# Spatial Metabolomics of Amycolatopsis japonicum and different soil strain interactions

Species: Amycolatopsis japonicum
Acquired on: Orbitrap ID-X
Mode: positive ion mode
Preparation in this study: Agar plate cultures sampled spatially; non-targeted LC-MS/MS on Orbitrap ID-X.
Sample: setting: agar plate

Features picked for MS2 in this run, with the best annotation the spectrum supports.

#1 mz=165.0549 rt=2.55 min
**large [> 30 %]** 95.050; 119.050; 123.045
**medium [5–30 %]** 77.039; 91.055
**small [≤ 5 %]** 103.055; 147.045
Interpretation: Fragments: 123.045 C7H7O2+, 119.050 C8H7O+, 103.055 C8H7+, 95.050 C6H7O+, 91.055 C7H7+, 77.039 C6H5+. The ion is C9H9O3+. (p = 1.00)

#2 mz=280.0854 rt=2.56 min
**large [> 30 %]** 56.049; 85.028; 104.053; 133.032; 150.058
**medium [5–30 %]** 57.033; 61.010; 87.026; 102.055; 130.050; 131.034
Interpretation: Main product ions: 133.032 C5H9O2S+, 104.053 C4H10NS+, 85.028 C4H5O2+, 56.049 C3H6N+. Ion C10H18NO6S+, likely [M+H]+ of C10H17NO6S; structure open. (p = 1.00).
Ranked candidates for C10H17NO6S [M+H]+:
- 20% CSCCC(NC(=O)CCC(O)C(=O)O)C(=O)O (in silico)
- 80% other

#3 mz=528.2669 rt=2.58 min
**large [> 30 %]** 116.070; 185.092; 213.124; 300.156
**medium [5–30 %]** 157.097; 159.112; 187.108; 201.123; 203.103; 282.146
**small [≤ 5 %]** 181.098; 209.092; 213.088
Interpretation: The ion is C23H38N5O9+. Another ion of the same compound would help confirm this. (p = 0.96)

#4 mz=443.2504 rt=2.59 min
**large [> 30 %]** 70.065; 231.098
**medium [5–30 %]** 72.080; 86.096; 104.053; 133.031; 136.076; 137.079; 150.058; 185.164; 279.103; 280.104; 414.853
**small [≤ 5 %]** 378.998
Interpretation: Fragment formulas: 231.098 C9H15N2O5+, 136.076 C8H10NO+, 70.065 C4H8N+. Ion C20H35N4O7+, likely [M+H]+ of C20H34N4O7; structure open. (p = 0.94).
Ranked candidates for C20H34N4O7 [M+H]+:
- 8% CCC(C)C(N)C(=O)NC(C(=O)N1CCCC1C(=O)NC(CC(=O)O)C(=O)O)C(C)C (in silico)
- 3% CCC(C)C(NC(=O)C(N)C(C)C)C(=O)N1CCCC1C(=O)NC(CC(=O)O)C(=O)O (in silico)
- 89% other

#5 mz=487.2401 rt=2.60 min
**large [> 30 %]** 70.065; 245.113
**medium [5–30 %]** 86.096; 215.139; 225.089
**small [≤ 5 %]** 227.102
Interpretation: Fragment formulas: 245.113 C10H17N2O5+, 215.139 C10H19N2O3+, 86.096 C5H12N+, 70.065 C4H8N+. Ion C21H35N4O9+, likely [M+H]+ of C21H34N4O9; structure open. Class: Polypeptides. (p = 0.99).
Ranked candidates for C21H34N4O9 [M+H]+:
- 7% CC(C)CC(N)C(=O)NC(CCC(=O)O)C(=O)N1CCCC1C(=O)NC(CCC(=O)O)C(=O)O (in silico)
- 5% CCC(C)C(N)C(=O)NC(CCC(=O)O)C(=O)N1CCCC1C(=O)NC(CCC(=O)O)C(=O)O (in silico)
- 88% other

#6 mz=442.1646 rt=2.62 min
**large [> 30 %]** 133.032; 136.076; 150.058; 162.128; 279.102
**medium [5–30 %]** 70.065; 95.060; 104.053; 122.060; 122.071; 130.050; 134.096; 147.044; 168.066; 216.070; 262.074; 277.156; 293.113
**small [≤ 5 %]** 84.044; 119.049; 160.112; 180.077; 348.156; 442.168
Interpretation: Fragments: 162.128 C11H16N+, 150.058 C5H12NO2S+, 136.076 C8H10NO+. Ion C19H28N3O7S+, likely [M+H]+ of C19H27N3O7S; structure open. (p = 1.00).
Ranked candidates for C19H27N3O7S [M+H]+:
- 16% CSCCC(NC(=O)CCC(NC(=O)C(N)Cc1ccc(O)cc1)C(=O)O)C(=O)O (in silico)
- 5% Tyr-Glu-Met, CSCCC(NC(=O)C(CCC(=O)O)NC(=O)C(N)Cc1ccc(O)cc1)C(=O)O
- 79% other

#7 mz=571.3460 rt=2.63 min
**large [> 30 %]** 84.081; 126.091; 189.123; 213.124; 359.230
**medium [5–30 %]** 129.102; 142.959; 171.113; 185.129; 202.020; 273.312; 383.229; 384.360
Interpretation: Main product ions: 213.124 C10H17N2O3+, 126.091 C7H12NO+. Ion C26H47N6O8+, likely [M+H]+ of C26H46N6O8; structure open. (p = 1.00).
Ranked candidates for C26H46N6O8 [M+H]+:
- 49% CC(=O)NCCCCC(NC(=O)C(CCCCNC(C)=O)NC(=O)C(CCCCNC(C)=O)NC(C)=O)C(=O)O
- 6% 2,6-bis(2,6-diacetamidohexanoylamino)hexanoic acid, CC(=O)NCCCCC(NC(C)=O)C(=O)NCCCCC(NC(=O)C(CCCCNC(C)=O)NC(C)=O)C(=O)O
- 45% other

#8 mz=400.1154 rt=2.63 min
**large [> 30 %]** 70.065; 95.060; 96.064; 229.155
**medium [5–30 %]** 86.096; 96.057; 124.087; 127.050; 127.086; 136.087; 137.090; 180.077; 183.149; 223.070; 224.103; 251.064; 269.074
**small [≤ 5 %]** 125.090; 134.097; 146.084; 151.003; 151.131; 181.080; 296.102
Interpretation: Ion C14H23N3NaO7S+, likely [M+Na]+ of C14H23N3O7S; structure open. Another ion of the same compound would help confirm this. (p = 0.91)

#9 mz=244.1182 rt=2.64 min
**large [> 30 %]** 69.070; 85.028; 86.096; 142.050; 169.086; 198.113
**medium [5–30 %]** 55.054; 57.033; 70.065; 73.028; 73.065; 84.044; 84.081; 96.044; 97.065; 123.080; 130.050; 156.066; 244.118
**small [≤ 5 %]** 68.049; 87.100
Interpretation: Fragment formulas: 198.113 C10H16NO3+, 169.086 C9H13O3+, 142.050 C6H8NO3+, 69.070 C5H9+. Ion C11H18NO5+, likely [M+H]+ of C11H17NO5; structure open. (p = 0.83).
Ranked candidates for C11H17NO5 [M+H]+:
- 37% CC(C)CC(C(=O)O)N1CC(C(=O)O)CC1=O
- 5% CCC(C)C(C(=O)O)N1CC(C(=O)O)CC1=O
- 58% other

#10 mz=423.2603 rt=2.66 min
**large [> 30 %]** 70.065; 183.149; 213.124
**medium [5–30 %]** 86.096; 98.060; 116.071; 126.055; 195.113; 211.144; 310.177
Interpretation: Main product ions: 213.124 C10H17N2O3+, 211.144 C11H19N2O2+, 183.149 C10H19N2O+, 70.065 C4H8N+. Ion C21H35N4O5+, likely [M+H]+ of C21H34N4O5; structure open. (p = 0.99).
Ranked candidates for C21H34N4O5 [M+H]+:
- 12% CC(C)CC(N)C(=O)N1CCCC1C(=O)N1CCCC1C(=O)N1CCCC1C(=O)O (in silico)
- 9% CCC(C)C(N)C(=O)N1CCCC1C(=O)N1CCCC1C(=O)N1CCCC1C(=O)O (in silico)
- 79% other

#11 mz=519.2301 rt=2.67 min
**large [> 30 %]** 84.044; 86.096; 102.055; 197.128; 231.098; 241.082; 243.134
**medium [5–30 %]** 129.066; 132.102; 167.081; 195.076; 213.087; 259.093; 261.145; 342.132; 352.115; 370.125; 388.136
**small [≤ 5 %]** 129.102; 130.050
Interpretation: Main product ions: 243.134 C11H19N2O4+, 241.082 C10H13N2O5+, 197.128 C10H17N2O2+, 102.055 C4H8NO2+, 86.096 C5H12N+, 84.044 C4H6NO+. Ion C21H35N4O11+, likely [M+H]+ of C21H34N4O11; structure open. (p = 0.98).
Ranked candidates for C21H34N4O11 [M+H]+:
- 9% CC(C)CC(NC(=O)C(CCC(=O)O)NC(=O)C(CCC(=O)O)NC(=O)C(N)CCC(=O)O)C(=O)O (in silico)
- 6% CCC(C)C(NC(=O)C(CCC(=O)O)NC(=O)C(CCC(=O)O)NC(=O)C(N)CCC(=O)O)C(=O)O (in silico)
- 85% other

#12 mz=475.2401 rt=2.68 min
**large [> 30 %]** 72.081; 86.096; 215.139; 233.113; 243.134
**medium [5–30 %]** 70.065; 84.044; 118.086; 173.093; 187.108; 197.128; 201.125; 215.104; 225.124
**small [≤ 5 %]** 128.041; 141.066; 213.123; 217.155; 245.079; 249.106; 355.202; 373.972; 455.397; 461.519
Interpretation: Fragments: 215.139 C10H19N2O3+, 86.096 C5H12N+, 72.081 C4H10N+. Ion C20H35N4O9+, likely [M+H]+ of C20H34N4O9; structure open. (p = 0.98)

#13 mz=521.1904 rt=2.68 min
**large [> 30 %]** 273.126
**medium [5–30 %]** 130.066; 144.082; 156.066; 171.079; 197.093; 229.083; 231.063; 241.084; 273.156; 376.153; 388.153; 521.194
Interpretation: No confident match or formula.

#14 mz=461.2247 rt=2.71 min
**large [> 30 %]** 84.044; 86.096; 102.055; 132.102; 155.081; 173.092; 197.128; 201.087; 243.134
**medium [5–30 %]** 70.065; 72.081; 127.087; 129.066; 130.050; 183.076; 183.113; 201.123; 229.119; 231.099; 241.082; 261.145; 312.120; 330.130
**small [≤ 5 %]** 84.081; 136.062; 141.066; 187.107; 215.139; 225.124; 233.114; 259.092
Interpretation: Fragment formulas: 243.134 C11H19N2O4+, 173.092 C7H13N2O3+, 86.096 C5H12N+. Ion C19H33N4O9+, likely [M+H]+ of C19H32N4O9; structure open. Class: Polypeptides. (p = 0.97)

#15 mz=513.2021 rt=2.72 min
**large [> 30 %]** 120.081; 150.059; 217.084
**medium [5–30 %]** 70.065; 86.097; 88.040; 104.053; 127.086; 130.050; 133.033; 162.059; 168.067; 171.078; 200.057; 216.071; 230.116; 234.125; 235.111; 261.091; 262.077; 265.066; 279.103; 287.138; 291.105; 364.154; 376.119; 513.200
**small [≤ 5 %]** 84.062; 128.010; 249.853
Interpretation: Main product ions: 364.154 C14H26N3O6S+, 120.081 C8H10N+, 104.053 C4H10NS+, 88.040 C3H6NO2+. Ion C22H33N4O8S+, likely [M+H]+ of C22H32N4O8S; structure open. Class: Carboxylic acids and derivatives. (p = 0.97).
Ranked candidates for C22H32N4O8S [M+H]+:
- 9% CSCCC(NC(=O)CCC(NCC(NC(=O)C(N)Cc1ccccc1)C(=O)O)C(=O)O)C(=O)O (in silico)
- 3% CSCCC(NC(=O)CCC(NC(=O)C(CO)NC(=O)C(N)Cc1ccccc1)C(=O)O)C(=O)O (in silico)
- 88% other

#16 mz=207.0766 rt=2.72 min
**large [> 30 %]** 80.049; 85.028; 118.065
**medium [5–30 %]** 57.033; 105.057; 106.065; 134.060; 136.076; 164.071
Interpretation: Fragment formulas: 164.071 C9H10NO2+, 118.065 C8H8N+, 85.028 C4H5O2+, 80.049 C5H6N+. The ion is C10H11N2O3+. (p = 0.96)

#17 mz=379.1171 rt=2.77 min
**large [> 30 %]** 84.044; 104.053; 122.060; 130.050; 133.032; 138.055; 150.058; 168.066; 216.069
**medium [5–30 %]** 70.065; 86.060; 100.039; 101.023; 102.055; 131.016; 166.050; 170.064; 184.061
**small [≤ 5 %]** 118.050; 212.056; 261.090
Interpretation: Fragments: 168.066 C8H10NO3+, 130.050 C5H8NO3+, 84.044 C4H6NO+. Ion C14H23N2O8S+, likely [M+H]+ of C14H22N2O8S; structure open. Class: Carboxylic acids and derivatives. (p = 0.99).
Ranked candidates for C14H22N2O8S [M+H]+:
- 21% CSCCC(NC(=O)CCC(NC(=O)CCC(=O)O)C(=O)O)C(=O)O (in silico)
- 79% other

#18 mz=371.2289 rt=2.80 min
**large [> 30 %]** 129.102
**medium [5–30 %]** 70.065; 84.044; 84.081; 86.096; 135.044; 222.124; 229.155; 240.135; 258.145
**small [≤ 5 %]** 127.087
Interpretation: Fragment formulas: 240.135 C11H18N3O3+, 129.102 C6H13N2O+, 84.081 C5H10N+, 70.065 C4H8N+. The ion is C17H31N4O5+. (p = 1.00).
Ranked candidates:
- 6% Glu-Lys-Leu, CC(C)CC(NC(=O)C(CCCCN)NC(=O)C(N)CCC(=O)O)C(=O)O as [M+H-H2O]+
- 4% CC(C)CC(NC(=O)C(CCCCN)NC(=O)C1CCC(=O)N1)C(=O)O as [M+H]+ (in silico)
- 4% Glu-Lys-Ile, CCC(C)C(NC(=O)C(CCCCN)NC(=O)C(N)CCC(=O)O)C(=O)O as [M+H-H2O]+
- 86% other
